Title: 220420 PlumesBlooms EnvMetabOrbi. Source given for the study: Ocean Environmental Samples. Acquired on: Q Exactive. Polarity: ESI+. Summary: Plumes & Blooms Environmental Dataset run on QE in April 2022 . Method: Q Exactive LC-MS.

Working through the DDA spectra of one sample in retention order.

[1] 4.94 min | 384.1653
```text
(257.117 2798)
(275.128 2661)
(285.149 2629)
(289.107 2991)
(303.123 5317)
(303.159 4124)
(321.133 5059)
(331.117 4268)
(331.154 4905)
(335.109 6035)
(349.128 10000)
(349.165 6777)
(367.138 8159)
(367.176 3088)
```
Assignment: C18H26NO8+; most likely C18H22O8 as [M+NH4]+. No structure assigned.
Annotated peaks: 257.117 C16H17O3+; 275.128 C16H19O4+; 289.107 C16H17O5+; 303.123 C17H19O5+; 321.133 C17H21O6+; 331.117 C18H19O6+; 349.128 C18H21O7+; 367.138 C18H23O8+

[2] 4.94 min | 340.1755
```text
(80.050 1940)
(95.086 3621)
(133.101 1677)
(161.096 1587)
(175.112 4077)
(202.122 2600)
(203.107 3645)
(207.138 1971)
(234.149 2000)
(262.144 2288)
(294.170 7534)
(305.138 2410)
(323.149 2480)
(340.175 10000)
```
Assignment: Ion formula C17H26NO6+; adduct and structure open.
Annotated peaks: 80.050 C5H6N+; 95.086 C7H11+; 133.101 C10H13+; 161.096 C11H13O+; 175.112 C12H15O+; 202.122 C13H16NO+; 203.107 C13H15O2+; 207.138 C13H19O2+; 234.149 C14H20NO2+; 262.144 C15H20NO3+; 294.170 C16H24NO4+; 305.138 C17H21O5+; 323.149 C17H23O6+; 340.175 precursor

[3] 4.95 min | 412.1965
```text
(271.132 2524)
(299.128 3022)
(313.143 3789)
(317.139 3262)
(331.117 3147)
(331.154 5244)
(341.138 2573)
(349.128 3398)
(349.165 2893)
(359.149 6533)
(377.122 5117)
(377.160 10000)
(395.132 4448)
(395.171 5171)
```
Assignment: C20H30NO8+; most likely C20H26O8 as [M+NH4]+. No structure assigned.
Annotated peaks: 271.132 C17H19O3+; 299.128 C18H19O4+; 313.143 C19H21O4+; 317.139 C18H21O5+; 331.117 C18H19O6+; 331.154 C19H23O5+; 341.138 C20H21O5+; 349.128 C18H21O7+; 349.165 C19H25O6+; 359.149 C20H23O6+; 377.160 C20H25O7+; 395.171 C20H27O8+

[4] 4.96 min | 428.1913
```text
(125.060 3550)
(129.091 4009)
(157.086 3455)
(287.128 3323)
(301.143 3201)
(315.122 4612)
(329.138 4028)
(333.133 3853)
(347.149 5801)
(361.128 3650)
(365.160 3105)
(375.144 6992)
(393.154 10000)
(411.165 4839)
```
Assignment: C20H30NO9+; most likely C20H26O9 as [M+NH4]+. No structure assigned.
Annotated peaks: 125.060 C7H9O2+; 129.091 C7H13O2+; 157.086 C8H13O3+; 287.128 C17H19O4+; 301.143 C18H21O4+; 315.122 C18H19O5+; 329.138 C19H21O5+; 333.133 C18H21O6+; 347.149 C19H23O6+; 361.128 C19H21O7+; 365.160 C19H25O7+; 375.144 C20H23O7+; 393.154 C20H25O8+; 411.165 C20H27O9+

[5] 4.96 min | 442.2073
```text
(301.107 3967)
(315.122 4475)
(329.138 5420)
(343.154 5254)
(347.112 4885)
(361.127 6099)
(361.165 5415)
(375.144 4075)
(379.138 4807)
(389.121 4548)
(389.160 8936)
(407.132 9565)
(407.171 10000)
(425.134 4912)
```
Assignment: C21H32NO9+; most likely C21H28O9 as [M+NH4]+. No structure assigned.
Annotated peaks: 315.122 C18H19O5+; 329.138 C19H21O5+; 343.154 C20H23O5+; 347.112 C18H19O7+; 361.127 C19H21O7+; 361.165 C20H25O6+; 375.144 C20H23O7+; 379.138 C19H23O8+; 389.160 C21H25O7+; 407.171 C21H27O8+

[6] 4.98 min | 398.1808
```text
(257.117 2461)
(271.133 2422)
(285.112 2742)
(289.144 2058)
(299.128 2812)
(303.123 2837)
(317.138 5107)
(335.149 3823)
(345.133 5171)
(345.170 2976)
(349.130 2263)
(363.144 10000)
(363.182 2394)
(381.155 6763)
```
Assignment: Ion formula C19H28NO8+; adduct and structure open.
Annotated peaks: 257.117 C16H17O3+; 271.133 C17H19O3+; 285.112 C17H17O4+; 289.144 C17H21O4+; 299.128 C18H19O4+; 303.123 C17H19O5+; 317.138 C18H21O5+; 335.149 C18H23O6+; 345.133 C19H21O6+; 363.144 C19H23O7+; 381.155 C19H25O8+

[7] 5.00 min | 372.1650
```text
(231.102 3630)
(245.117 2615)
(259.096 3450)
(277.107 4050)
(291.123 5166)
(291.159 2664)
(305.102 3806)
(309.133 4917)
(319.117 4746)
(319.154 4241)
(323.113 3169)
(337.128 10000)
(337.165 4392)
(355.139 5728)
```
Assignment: C17H26NO8+; most likely C17H22O8 as [M+NH4]+. No structure assigned.
Annotated peaks: 231.102 C14H15O3+; 245.117 C15H17O3+; 259.096 C15H15O4+; 277.107 C15H17O5+; 291.123 C16H19O5+; 305.102 C16H17O6+; 309.133 C16H21O6+; 319.117 C17H19O6+; 323.113 C16H19O7+; 337.128 C17H21O7+; 355.139 C17H23O8+

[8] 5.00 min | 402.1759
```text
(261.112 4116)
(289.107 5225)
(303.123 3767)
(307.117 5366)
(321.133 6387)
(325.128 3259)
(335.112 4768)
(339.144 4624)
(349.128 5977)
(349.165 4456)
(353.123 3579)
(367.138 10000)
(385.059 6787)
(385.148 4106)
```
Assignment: C18H28NO9+; most likely C18H24O9 as [M+NH4]+. No structure assigned.
Annotated peaks: 261.112 C15H17O4+; 289.107 C16H17O5+; 303.123 C17H19O5+; 307.117 C16H19O6+; 321.133 C17H21O6+; 325.128 C16H21O7+; 335.112 C17H19O7+; 339.144 C17H23O7+; 349.128 C18H21O7+; 353.123 C17H21O8+; 367.138 C18H23O8+

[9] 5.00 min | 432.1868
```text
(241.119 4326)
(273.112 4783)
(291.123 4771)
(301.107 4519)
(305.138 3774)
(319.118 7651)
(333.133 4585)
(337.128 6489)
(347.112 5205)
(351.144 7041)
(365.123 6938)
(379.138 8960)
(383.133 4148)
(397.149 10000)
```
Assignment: C19H30NO10+; most likely C19H26O10 as [M+NH4]+. No structure assigned.
Annotated peaks: 273.112 C16H17O4+; 291.123 C16H19O5+; 301.107 C17H17O5+; 305.138 C17H21O5+; 319.118 C17H19O6+; 333.133 C18H21O6+; 337.128 C17H21O7+; 347.112 C18H19O7+; 351.144 C18H23O7+; 365.123 C18H21O8+; 379.138 C19H23O8+; 383.133 C18H23O9+; 397.149 C19H25O9+

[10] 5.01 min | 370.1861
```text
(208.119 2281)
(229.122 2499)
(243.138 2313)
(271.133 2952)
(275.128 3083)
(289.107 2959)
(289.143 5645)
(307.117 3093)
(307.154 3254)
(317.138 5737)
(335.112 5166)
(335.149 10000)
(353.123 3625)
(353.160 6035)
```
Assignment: C18H28NO7+; most likely C18H24O7 as [M+NH4]+. No structure assigned.
Annotated peaks: 229.122 C15H17O2+; 243.138 C16H19O2+; 271.133 C17H19O3+; 275.128 C16H19O4+; 289.107 C16H17O5+; 289.143 C17H21O4+; 307.117 C16H19O6+; 307.154 C17H23O5+; 317.138 C18H21O5+; 335.149 C18H23O6+; 353.160 C18H25O7+

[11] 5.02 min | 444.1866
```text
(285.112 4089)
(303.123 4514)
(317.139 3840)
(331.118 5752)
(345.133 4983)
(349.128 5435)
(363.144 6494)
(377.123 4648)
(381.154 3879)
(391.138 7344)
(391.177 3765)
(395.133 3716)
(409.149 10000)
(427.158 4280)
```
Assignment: C20H30NO10+; most likely C20H26O10 as [M+NH4]+. No structure assigned.
Annotated peaks: 285.112 C17H17O4+; 303.123 C17H19O5+; 317.139 C18H21O5+; 331.118 C18H19O6+; 345.133 C19H21O6+; 349.128 C18H21O7+; 363.144 C19H23O7+; 377.123 C19H21O8+; 381.154 C19H25O8+; 391.138 C20H23O8+; 395.133 C19H23O9+; 409.149 C20H25O9+

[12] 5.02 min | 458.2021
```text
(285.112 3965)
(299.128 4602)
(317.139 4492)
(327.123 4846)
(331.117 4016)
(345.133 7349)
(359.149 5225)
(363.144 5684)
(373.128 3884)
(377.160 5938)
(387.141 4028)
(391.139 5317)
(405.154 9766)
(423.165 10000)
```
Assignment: Ion formula C21H32NO10+; adduct and structure open.
Annotated peaks: 299.128 C18H19O4+; 317.139 C18H21O5+; 327.123 C19H19O5+; 331.117 C18H19O6+; 345.133 C19H21O6+; 359.149 C20H23O6+; 363.144 C19H23O7+; 373.128 C20H21O7+; 377.160 C20H25O7+; 391.139 C20H23O8+; 405.154 C21H25O8+; 423.165 C21H27O9+

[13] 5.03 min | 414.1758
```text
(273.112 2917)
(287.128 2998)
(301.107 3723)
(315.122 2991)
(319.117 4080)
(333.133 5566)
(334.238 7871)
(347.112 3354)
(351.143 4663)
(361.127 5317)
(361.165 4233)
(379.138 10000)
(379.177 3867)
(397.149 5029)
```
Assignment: C19H28NO9+; most likely C19H24O9 as [M+NH4]+. No structure assigned.
Annotated peaks: 273.112 C16H17O4+; 287.128 C17H19O4+; 301.107 C17H17O5+; 315.122 C18H19O5+; 319.117 C17H19O6+; 333.133 C18H21O6+; 347.112 C18H19O7+; 351.143 C18H23O7+; 361.127 C19H21O7+; 379.138 C19H23O8+; 397.149 C19H25O9+

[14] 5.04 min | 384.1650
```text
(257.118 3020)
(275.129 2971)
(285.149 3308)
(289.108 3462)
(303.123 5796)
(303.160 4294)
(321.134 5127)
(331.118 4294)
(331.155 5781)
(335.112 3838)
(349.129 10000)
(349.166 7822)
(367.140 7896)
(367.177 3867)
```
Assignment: C18H26NO8+; most likely C18H22O8 as [M+NH4]+. No structure assigned.
Annotated peaks: 257.118 C16H17O3+; 275.129 C16H19O4+; 289.108 C16H17O5+; 303.123 C17H19O5+; 321.134 C17H21O6+; 331.118 C18H19O6+; 335.112 C17H19O7+; 349.129 C18H21O7+; 367.140 C18H23O8+

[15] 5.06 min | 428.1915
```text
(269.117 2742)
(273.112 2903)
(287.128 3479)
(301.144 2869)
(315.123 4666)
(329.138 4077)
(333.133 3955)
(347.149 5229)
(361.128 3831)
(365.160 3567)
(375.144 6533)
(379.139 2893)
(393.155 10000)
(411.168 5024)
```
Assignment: C20H30NO9+; most likely C20H26O9 as [M+NH4]+. No structure assigned.
Annotated peaks: 269.117 C17H17O3+; 287.128 C17H19O4+; 301.144 C18H21O4+; 315.123 C18H19O5+; 329.138 C19H21O5+; 333.133 C18H21O6+; 347.149 C19H23O6+; 361.128 C19H21O7+; 365.160 C19H25O7+; 375.144 C20H23O7+; 379.139 C19H23O8+; 393.155 C20H25O8+

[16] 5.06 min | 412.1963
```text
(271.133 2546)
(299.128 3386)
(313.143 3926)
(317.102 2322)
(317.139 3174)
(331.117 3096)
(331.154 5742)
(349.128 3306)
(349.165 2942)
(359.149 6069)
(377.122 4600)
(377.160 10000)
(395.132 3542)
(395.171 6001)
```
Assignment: C20H30NO8+; most likely C20H26O8 as [M+NH4]+. No structure assigned.
Annotated peaks: 271.133 C17H19O3+; 299.128 C18H19O4+; 313.143 C19H21O4+; 317.102 C17H17O6+; 317.139 C18H21O5+; 331.117 C18H19O6+; 331.154 C19H23O5+; 349.128 C18H21O7+; 349.165 C19H25O6+; 359.149 C20H23O6+; 377.160 C20H25O7+; 395.171 C20H27O8+

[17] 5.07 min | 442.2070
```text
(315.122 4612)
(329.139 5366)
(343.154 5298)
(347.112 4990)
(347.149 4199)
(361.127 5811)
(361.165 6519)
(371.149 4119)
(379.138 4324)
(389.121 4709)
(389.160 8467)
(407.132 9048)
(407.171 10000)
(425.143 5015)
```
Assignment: Ion formula C21H32NO9+; adduct and structure open.
Annotated peaks: 315.122 C18H19O5+; 329.139 C19H21O5+; 343.154 C20H23O5+; 347.112 C18H19O7+; 347.149 C19H23O6+; 361.165 C20H25O6+; 371.149 C21H23O6+; 379.138 C19H23O8+; 389.160 C21H25O7+; 407.171 C21H27O8+

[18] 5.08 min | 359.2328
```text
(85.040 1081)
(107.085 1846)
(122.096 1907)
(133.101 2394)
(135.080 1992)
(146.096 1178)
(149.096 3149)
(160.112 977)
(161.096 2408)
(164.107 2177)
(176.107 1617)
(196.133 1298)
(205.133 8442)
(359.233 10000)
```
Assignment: Ion formula C21H31N2O3+; adduct and structure open.
Annotated peaks: 85.040 C3H5N2O+; 107.085 C8H11+; 122.096 C8H12N+; 133.101 C10H13+; 135.080 C9H11O+; 146.096 C10H12N+; 149.096 C10H13O+; 160.112 C11H14N+; 161.096 C11H13O+; 164.107 C10H14NO+; 176.107 C11H14NO+; 196.133 C11H18NO2+; 205.133 C12H17N2O+; 359.233 precursor

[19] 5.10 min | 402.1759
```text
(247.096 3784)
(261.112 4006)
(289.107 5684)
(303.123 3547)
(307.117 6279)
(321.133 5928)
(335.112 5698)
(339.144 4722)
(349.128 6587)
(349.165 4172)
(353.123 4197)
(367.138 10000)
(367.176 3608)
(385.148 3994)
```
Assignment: C18H28NO9+; most likely C18H24O9 as [M+NH4]+. No structure assigned.
Annotated peaks: 261.112 C15H17O4+; 289.107 C16H17O5+; 303.123 C17H19O5+; 307.117 C16H19O6+; 321.133 C17H21O6+; 335.112 C17H19O7+; 339.144 C17H23O7+; 349.128 C18H21O7+; 353.123 C17H21O8+; 367.138 C18H23O8+

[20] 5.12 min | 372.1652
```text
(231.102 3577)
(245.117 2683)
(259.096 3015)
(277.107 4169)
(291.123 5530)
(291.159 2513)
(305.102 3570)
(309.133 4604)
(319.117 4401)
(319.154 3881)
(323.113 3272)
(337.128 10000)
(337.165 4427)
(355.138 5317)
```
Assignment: C17H26NO8+; most likely C17H22O8 as [M+NH4]+. No structure assigned.
Annotated peaks: 231.102 C14H15O3+; 245.117 C15H17O3+; 259.096 C15H15O4+; 277.107 C15H17O5+; 291.123 C16H19O5+; 305.102 C16H17O6+; 309.133 C16H21O6+; 319.117 C17H19O6+; 323.113 C16H19O7+; 337.128 C17H21O7+; 355.138 C17H23O8+

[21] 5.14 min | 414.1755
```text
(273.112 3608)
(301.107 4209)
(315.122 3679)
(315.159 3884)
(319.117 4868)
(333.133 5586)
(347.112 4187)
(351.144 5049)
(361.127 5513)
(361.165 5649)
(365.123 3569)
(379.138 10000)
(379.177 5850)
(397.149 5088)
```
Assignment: C19H28NO9+; most likely C19H24O9 as [M+NH4]+. No structure assigned.
Annotated peaks: 273.112 C16H17O4+; 301.107 C17H17O5+; 315.122 C18H19O5+; 319.117 C17H19O6+; 333.133 C18H21O6+; 347.112 C18H19O7+; 351.144 C18H23O7+; 365.123 C18H21O8+; 379.138 C19H23O8+; 397.149 C19H25O9+

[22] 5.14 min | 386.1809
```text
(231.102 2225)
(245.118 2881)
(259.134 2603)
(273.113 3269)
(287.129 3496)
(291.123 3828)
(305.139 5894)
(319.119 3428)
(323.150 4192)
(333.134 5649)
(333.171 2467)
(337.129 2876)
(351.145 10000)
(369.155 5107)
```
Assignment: C18H28NO8+; most likely C18H24O8 as [M+NH4]+. No structure assigned.
Annotated peaks: 245.118 C15H17O3+; 259.134 C16H19O3+; 273.113 C16H17O4+; 287.129 C17H19O4+; 291.123 C16H19O5+; 305.139 C17H21O5+; 319.119 C17H19O6+; 323.150 C17H23O6+; 333.134 C18H21O6+; 351.145 C18H23O7+; 369.155 C18H25O8+

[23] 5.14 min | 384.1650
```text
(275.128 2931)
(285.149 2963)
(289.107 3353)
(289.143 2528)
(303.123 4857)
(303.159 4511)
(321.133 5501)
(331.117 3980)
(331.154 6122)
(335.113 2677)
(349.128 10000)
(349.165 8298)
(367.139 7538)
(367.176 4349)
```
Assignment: C18H26NO8+; most likely C18H22O8 as [M+NH4]+. No structure assigned.
Annotated peaks: 275.128 C16H19O4+; 289.107 C16H17O5+; 289.143 C17H21O4+; 303.123 C17H19O5+; 321.133 C17H21O6+; 331.117 C18H19O6+; 335.113 C17H19O7+; 349.128 C18H21O7+; 367.139 C18H23O8+

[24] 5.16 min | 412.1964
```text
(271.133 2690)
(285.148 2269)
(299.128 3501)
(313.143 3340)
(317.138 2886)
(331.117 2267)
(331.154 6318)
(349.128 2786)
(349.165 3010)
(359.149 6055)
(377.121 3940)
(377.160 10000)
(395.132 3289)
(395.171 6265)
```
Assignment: C20H30NO8+; most likely C20H26O8 as [M+NH4]+. No structure assigned.
Annotated peaks: 271.133 C17H19O3+; 285.148 C18H21O3+; 299.128 C18H19O4+; 313.143 C19H21O4+; 317.138 C18H21O5+; 331.117 C18H19O6+; 331.154 C19H23O5+; 349.128 C18H21O7+; 349.165 C19H25O6+; 359.149 C20H23O6+; 377.160 C20H25O7+; 395.171 C20H27O8+

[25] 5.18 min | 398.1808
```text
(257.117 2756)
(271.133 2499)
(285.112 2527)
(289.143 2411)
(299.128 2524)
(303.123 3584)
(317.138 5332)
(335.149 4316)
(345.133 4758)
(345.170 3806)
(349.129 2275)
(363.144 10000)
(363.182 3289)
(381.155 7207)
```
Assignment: C19H28NO8+; most likely C19H24O8 as [M+NH4]+. No structure assigned.
Annotated peaks: 257.117 C16H17O3+; 271.133 C17H19O3+; 285.112 C17H17O4+; 289.143 C17H21O4+; 299.128 C18H19O4+; 303.123 C17H19O5+; 317.138 C18H21O5+; 335.149 C18H23O6+; 345.133 C19H21O6+; 349.129 C18H21O7+; 363.144 C19H23O7+; 381.155 C19H25O8+

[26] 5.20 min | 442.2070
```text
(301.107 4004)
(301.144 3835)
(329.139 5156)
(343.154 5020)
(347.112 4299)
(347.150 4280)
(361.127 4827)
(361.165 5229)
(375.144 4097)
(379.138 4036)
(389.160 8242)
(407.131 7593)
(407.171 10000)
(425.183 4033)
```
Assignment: C21H32NO9+; most likely C21H28O9 as [M+NH4]+. No structure assigned.
Annotated peaks: 301.144 C18H21O4+; 329.139 C19H21O5+; 343.154 C20H23O5+; 347.112 C18H19O7+; 347.150 C19H23O6+; 361.127 C19H21O7+; 361.165 C20H25O6+; 375.144 C20H23O7+; 379.138 C19H23O8+; 389.160 C21H25O7+; 407.171 C21H27O8+

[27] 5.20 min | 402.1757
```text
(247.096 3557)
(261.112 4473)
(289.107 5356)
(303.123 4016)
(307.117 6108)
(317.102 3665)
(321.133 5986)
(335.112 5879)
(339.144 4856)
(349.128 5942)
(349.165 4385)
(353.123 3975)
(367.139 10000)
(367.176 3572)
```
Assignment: C18H28NO9+; most likely C18H24O9 as [M+NH4]+. No structure assigned.
Annotated peaks: 261.112 C15H17O4+; 289.107 C16H17O5+; 303.123 C17H19O5+; 307.117 C16H19O6+; 317.102 C17H17O6+; 321.133 C17H21O6+; 335.112 C17H19O7+; 339.144 C17H23O7+; 349.128 C18H21O7+; 353.123 C17H21O8+; 367.139 C18H23O8+

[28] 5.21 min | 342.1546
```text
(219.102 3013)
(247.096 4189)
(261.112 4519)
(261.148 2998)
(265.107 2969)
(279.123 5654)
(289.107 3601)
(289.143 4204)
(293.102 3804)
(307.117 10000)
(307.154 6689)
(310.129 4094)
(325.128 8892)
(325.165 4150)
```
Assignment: Ion formula C16H24NO7+; adduct and structure open.
Annotated peaks: 219.102 C13H15O3+; 247.096 C14H15O4+; 261.112 C15H17O4+; 265.107 C14H17O5+; 279.123 C15H19O5+; 289.107 C16H17O5+; 293.102 C15H17O6+; 307.117 C16H19O6+; 310.129 C15H20NO6+; 325.128 C16H21O7+

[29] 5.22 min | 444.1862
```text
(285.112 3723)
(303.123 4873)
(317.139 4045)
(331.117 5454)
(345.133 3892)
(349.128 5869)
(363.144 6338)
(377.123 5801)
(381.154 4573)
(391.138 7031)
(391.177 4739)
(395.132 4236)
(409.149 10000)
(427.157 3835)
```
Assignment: C20H30NO10+; most likely C20H26O10 as [M+NH4]+. No structure assigned.
Annotated peaks: 285.112 C17H17O4+; 303.123 C17H19O5+; 317.139 C18H21O5+; 331.117 C18H19O6+; 345.133 C19H21O6+; 349.128 C18H21O7+; 363.144 C19H23O7+; 377.123 C19H21O8+; 381.154 C19H25O8+; 391.138 C20H23O8+; 409.149 C20H25O9+

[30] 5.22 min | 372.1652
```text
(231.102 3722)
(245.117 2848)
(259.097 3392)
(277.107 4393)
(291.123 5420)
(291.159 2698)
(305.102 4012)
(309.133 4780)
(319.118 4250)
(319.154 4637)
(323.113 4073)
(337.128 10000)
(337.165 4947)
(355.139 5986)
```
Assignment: C17H26NO8+; most likely C17H22O8 as [M+NH4]+. No structure assigned.
Annotated peaks: 231.102 C14H15O3+; 245.117 C15H17O3+; 259.097 C15H15O4+; 277.107 C15H17O5+; 291.123 C16H19O5+; 305.102 C16H17O6+; 309.133 C16H21O6+; 319.118 C17H19O6+; 323.113 C16H19O7+; 337.128 C17H21O7+; 355.139 C17H23O8+

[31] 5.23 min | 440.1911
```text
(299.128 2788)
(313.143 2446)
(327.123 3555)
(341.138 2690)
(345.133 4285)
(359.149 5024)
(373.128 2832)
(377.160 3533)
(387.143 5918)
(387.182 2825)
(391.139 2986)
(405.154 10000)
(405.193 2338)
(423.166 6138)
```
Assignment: C21H30NO9+; most likely C21H26O9 as [M+NH4]+. No structure assigned.
Annotated peaks: 299.128 C18H19O4+; 313.143 C19H21O4+; 327.123 C19H19O5+; 341.138 C20H21O5+; 345.133 C19H21O6+; 359.149 C20H23O6+; 373.128 C20H21O7+; 377.160 C20H25O7+; 387.143 C21H23O7+; 391.139 C20H23O8+; 405.154 C21H25O8+; 423.166 C21H27O9+

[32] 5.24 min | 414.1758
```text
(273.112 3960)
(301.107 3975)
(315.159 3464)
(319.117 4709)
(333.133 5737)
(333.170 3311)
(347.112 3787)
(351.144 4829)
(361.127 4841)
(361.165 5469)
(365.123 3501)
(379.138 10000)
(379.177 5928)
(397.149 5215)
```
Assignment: C19H28NO9+; most likely C19H24O9 as [M+NH4]+. No structure assigned.
Annotated peaks: 273.112 C16H17O4+; 301.107 C17H17O5+; 319.117 C17H19O6+; 333.133 C18H21O6+; 347.112 C18H19O7+; 351.144 C18H23O7+; 365.123 C18H21O8+; 379.138 C19H23O8+; 397.149 C19H25O9+

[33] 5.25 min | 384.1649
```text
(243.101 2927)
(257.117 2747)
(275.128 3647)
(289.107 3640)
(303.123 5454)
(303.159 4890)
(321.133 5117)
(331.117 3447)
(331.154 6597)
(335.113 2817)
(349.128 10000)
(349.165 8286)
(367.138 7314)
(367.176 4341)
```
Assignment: C18H26NO8+; most likely C18H22O8 as [M+NH4]+. No structure assigned.
Annotated peaks: 243.101 C15H15O3+; 257.117 C16H17O3+; 275.128 C16H19O4+; 289.107 C16H17O5+; 303.123 C17H19O5+; 321.133 C17H21O6+; 331.117 C18H19O6+; 335.113 C17H19O7+; 349.128 C18H21O7+; 367.138 C18H23O8+
